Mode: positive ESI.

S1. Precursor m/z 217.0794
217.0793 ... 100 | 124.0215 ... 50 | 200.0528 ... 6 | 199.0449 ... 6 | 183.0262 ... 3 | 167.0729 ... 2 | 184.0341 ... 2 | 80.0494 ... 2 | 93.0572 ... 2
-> Ion C12H13N2S+, likely [M+H]+ of C12H12N2S; structure open.
Structure candidates for C12H12N2S [M+H]+, most likely first: 4,4`-Thiodianiline, Nc1ccc(Sc2ccc(N)cc2)cc1, p=0.32; not listed, p=0.68
Fragment ions: 124.0215 C6H6NS+; 199.0449 C12H9NS+•; 200.0528 C12H10NS+; 217.0793 precursor
